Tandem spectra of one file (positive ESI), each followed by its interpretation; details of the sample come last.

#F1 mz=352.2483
- Tall (> 50 %): 151.1116 [C10H15O+] / 213.1272 / 303.1953 [C19H27O3+]
- Medium (15–50 %): 193.1221 [C12H17O2+] / 195.1014 [C11H15O3+] / 271.1690 [C18H23O2+]
- Short (≤ 15 %): 165.0909 [C10H13O2+] / 179.1064 [C11H15O2+] / 187.1115 [C13H15O+] / 245.1535
Interpretation: Likely formula C20H30O4 ([M+NH4]+, ion C20H34NO4+). (p = 0.95). RT = 10.1 min

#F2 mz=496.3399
- Tall (> 50 %): 104.1069 [C5H14NO+] / 184.0731 [C5H15NO4P+]
- Medium (15–50 %): 86.0964 [C5H12N+] / 496.3423 [C24H51NO7P+ precursor]
- Short (≤ 15 %): 81.0699 [C6H9+] / 93.0698 [C7H9+] / 95.0855 [C7H11+] / 107.0853 [C8H11+] / 236.1490 / 478.3284 [C24H49NO6P+]
Interpretation: Fragments are those of a lysophosphatidylcholine. Mass fits LPC 16:0, C24H50NO7P, as [M+H]+. RT = 10.3 min

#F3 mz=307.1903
- Tall (> 50 %): 275.1639 [C17H23O3+]
- Medium (15–50 %): 247.1691 [C16H23O2+] / 307.1905 [C18H27O4+ precursor]
- Short (≤ 15 %): 151.1116 / 165.1273 [C11H17O+] / 219.1742 [C15H23O+]
Interpretation: Ion formula C18H27O4+; adduct and structure open. (p = 0.99). RT = 10.1 min

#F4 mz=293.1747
- Tall (> 50 %): 109.0647 [C7H9O+] / 217.1586 [C15H21O+] / 219.1015 [C13H15O3+] / 275.2002
- Medium (15–50 %): 81.0700 [C6H9+] / 95.0854 [C7H11+] / 141.0908 [C8H13O2+] / 177.0908 [C11H13O2+] / 233.1535 [C15H21O2+] / 275.1641 [C17H23O3+]
Interpretation: Ion formula C17H25O4+; adduct and structure open. (p = 0.98). RT = 10.2 min

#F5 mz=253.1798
- Tall (> 50 %): 137.0596 [C8H9O2+] / 151.0752 [C9H11O2+]
- Medium (15–50 %): 109.0647 [C7H9O+] / 123.0803 / 221.1535 [C14H21O2+] / 253.1796 [C15H25O3+ precursor]
- Short (≤ 15 %): 95.0854 [C7H11+] / 109.1011 [C8H13+] / 111.0803 [C7H11O+] / 193.1585 [C13H21O+]
Interpretation: Ion formula C15H25O3+; adduct and structure open. (p = 1.00). RT = 10.3 min

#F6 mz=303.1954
- Tall (> 50 %): 151.1117 [C10H15O+] / 195.1014 [C11H15O3+] / 213.1273 [C15H17O+] / 303.1952 [C19H27O3+ precursor]
- Medium (15–50 %): 95.0855 [C7H11+] / 107.0855 [C8H11+] / 109.1012 [C8H13+] / 119.0855 [C9H11+] / 193.1222 [C12H17O2+] / 285.2212
Interpretation: Ion formula C19H27O3+; adduct and structure open. (p = 0.99). RT = 10.3 min

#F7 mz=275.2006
- Tall (> 50 %): 135.0802 / 137.0960 [C9H13O+] / 257.1898 [C18H25O+] / 275.2003 [C18H27O2+ precursor]
- Medium (15–50 %): 107.0854 [C8H11+] / 119.0854 [C9H11+] / 133.1010 / 147.1167 [C11H15+] / 159.1168 [C12H15+] / 217.1585 [C15H21O+]
Interpretation: Ion formula C18H27O2+; adduct and structure open. Class: Prenol lipids. (p = 1.00). RT = 10.1 min

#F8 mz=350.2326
- Tall (> 50 %): 99.0440 [C5H7O2+] / 111.0440 [C6H7O2+] / 181.0858 [C10H13O3+] / 209.0807 [C11H13O4+]
- Medium (15–50 %): 95.0491 [C6H7O+] / 151.1117 [C10H15O+] / 163.0753 [C10H11O2+] / 191.0701 [C11H11O3+] / 217.1587 [C15H21O+] / 227.0912
Interpretation: Likely formula C20H28O4 ([M+NH4]+, ion C20H32NO4+). (p = 0.99). RT = 10.1 min

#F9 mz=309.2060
- Tall (> 50 %): 85.0285 [C4H5O2+] / 115.0389 [C5H7O3+] / 133.0647 [C9H9O+] / 221.1171 [C13H17O3+]
- Medium (15–50 %): 165.0909 [C10H13O2+] / 175.1117 [C12H15O+] / 193.1221 [C12H17O2+] / 253.1432 [C14H21O4+] / 291.1382 / 291.1958 [C18H27O3+]
Interpretation: Ion formula C18H29O4+; adduct and structure open. (p = 1.00). RT = 10.3 min

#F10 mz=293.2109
- Tall (> 50 %): 293.2122 [C18H29O3+ precursor]
- Medium (15–50 %): 81.0699 [C6H9+] / 93.0698 [C7H9+] / 95.0854 [C7H11+] / 107.0854 [C8H11+] / 109.1011 [C8H13+] / 121.1010 / 233.1535 [C15H21O2+] / 261.1847 [C17H25O2+] / 275.2005 [C18H27O2+]
Interpretation: Ion formula C18H29O3+; adduct and structure open. (p = 1.00). RT = 10.3 min

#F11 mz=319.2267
- Tall (> 50 %): 109.1011 [C8H13+] / 278.1830 / 301.2160 [C20H29O2+] / 319.2251 [C20H31O3+ precursor]
- Medium (15–50 %): 81.0700 [C6H9+] / 93.0698 [C7H9+] / 95.0854 [C7H11+] / 107.0854 [C8H11+] / 119.0854 [C9H11+] / 301.1795
Interpretation: Ion formula C20H31O3+; adduct and structure open. (p = 1.00). RT = 10.2 min

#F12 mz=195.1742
- Tall (> 50 %): 95.0490 [C6H7O+] / 139.1116 [C9H15O+] / 167.0702 / 195.1742 [C13H23O+ precursor]
- Medium (15–50 %): 89.0597 / 107.0855 [C8H11+] / 111.0804 [C7H11O+] / 121.1010 / 125.0960 [C8H13O+] / 149.0597
Interpretation: Likely formula C13H22O ([M+H]+, ion C13H23O+). (p = 0.96). RT = 10.3 min

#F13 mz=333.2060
- Tall (> 50 %): 315.1955 [C20H27O3+] / 333.2057 [C20H29O4+ precursor]
- Medium (15–50 %): 95.0491 [C6H7O+] / 99.0440 [C5H7O2+] / 109.1011 [C8H13+] / 111.0440 [C6H7O2+] / 151.1116 [C10H15O+] / 181.0857 [C10H13O3+] / 273.1845 [C18H25O2+] / 287.2001 [C19H27O2+]
Interpretation: Ion formula C20H29O4+; adduct and structure open. (p = 0.99). RT = 10.1 min

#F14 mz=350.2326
- Tall (> 50 %): 81.0700 [C6H9+] / 93.0698 [C7H9+] / 95.0854 [C7H11+] / 107.0854 [C8H11+] / 109.1011 [C8H13+] / 119.0854 [C9H11+] / 121.1010 / 145.1011 [C11H13+] / 315.1953 [C20H27O3+] / 333.2058 [C20H29O4+]
Interpretation: Likely formula C20H28O4 ([M+NH4]+, ion C20H32NO4+). Class: Prenol lipids. (p = 0.99). RT = 10.2 min

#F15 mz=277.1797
- Tall (> 50 %): 161.0960 [C11H13O+] / 203.1064 [C13H15O2+] / 221.1171 [C13H17O3+]
- Medium (15–50 %): 165.0545 [C9H9O3+] / 175.1116 [C12H15O+] / 179.1065 [C11H15O2+]
- Short (≤ 15 %): 163.0752 [C10H11O2+] / 191.1428 [C13H19O+] / 219.1378 [C14H19O2+] / 277.1796 [C17H25O3+ precursor]
Interpretation: Ion formula C17H25O3+; adduct and structure open. (p = 1.00). RT = 10.4 min.
Possible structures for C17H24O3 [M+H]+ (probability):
CC(C)(C)C1=CC(=CC(=O)CO)C=C(C(C)(C)C)C1=O, p=10%
none of these, p=90%

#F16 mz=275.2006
- Tall (> 50 %): 135.0803 / 275.2005 [C18H27O2+ precursor]
- Medium (15–50 %): 95.0855 [C7H11+] / 107.0855 [C8H11+] / 119.0855 [C9H11+] / 133.1011 / 147.1167 [C11H15+] / 159.1168 [C12H15+] / 215.1432 [C15H19O+] / 257.1901 [C18H25O+]
Interpretation: Ion formula C18H27O2+; adduct and structure open. (p = 1.00). RT = 10.2 min

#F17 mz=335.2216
- Tall (> 50 %): 261.1847 [C17H25O2+] / 335.2213 [C20H31O4+ precursor]
- Medium (15–50 %): 81.0699 [C6H9+] / 83.0855 [C6H11+] / 93.0698 [C7H9+] / 95.0854 [C7H11+] / 97.0647 [C6H9O+] / 107.0854 [C8H11+] / 163.1116 [C11H15O+] / 233.1534 [C15H21O2+]
Interpretation: Likely formula C20H30O4 ([M+H]+, ion C20H31O4+). (p = 0.71). RT = 10.4 min

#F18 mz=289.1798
- Tall (> 50 %): 289.1796 [C18H25O3+ precursor]
- Medium (15–50 %): 81.0700 [C6H9+] / 95.0855 [C7H11+] / 107.0854 [C8H11+] / 109.1011 [C8H13+] / 135.0803 / 159.1167 [C12H15+] / 185.1323 [C14H17+] / 229.1586 [C16H21O+] / 271.1690 [C18H23O2+]
Interpretation: Ion formula C18H25O3+; adduct and structure open. (p = 0.99). RT = 10.2 min

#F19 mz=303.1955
- Tall (> 50 %): 151.1116 [C10H15O+] / 195.1013 [C11H15O3+] / 213.1272 [C15H17O+]
- Medium (15–50 %): 99.0440 [C5H7O2+] / 135.0803 / 165.0909 [C10H13O2+] / 179.1065 [C11H15O2+] / 187.1115 [C13H15O+] / 193.1221 [C12H17O2+] / 303.1953 [C19H27O3+ precursor]
Interpretation: Ion formula C19H27O3+; adduct and structure open. (p = 0.99). RT = 10.1 min

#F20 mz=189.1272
- Tall (> 50 %): 189.1272 [C13H17O+ precursor]
- Medium (15–50 %): 119.0854 [C9H11+] / 171.1167 [C13H15+]
- Short (≤ 15 %): 83.0492 [C5H7O+] / 105.0698 [C8H9+] / 133.1011 / 145.1010 [C11H13+] / 147.1166 [C11H15+] / 156.0933 [C12H12+•] / 161.1324 [C12H17+]
Interpretation: Ion formula C13H17O+; adduct and structure open. (p = 1.00). RT = 10.2 min

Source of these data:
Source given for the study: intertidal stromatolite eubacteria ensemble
Acquired on: Q Exactive
Run details: extract: methanol (100%); site: S6; material: pool water (dissolved organic matter); method: C18 reverse phase, positive ESI, Q Exactive; setting: stromatolite barrage pool
Title: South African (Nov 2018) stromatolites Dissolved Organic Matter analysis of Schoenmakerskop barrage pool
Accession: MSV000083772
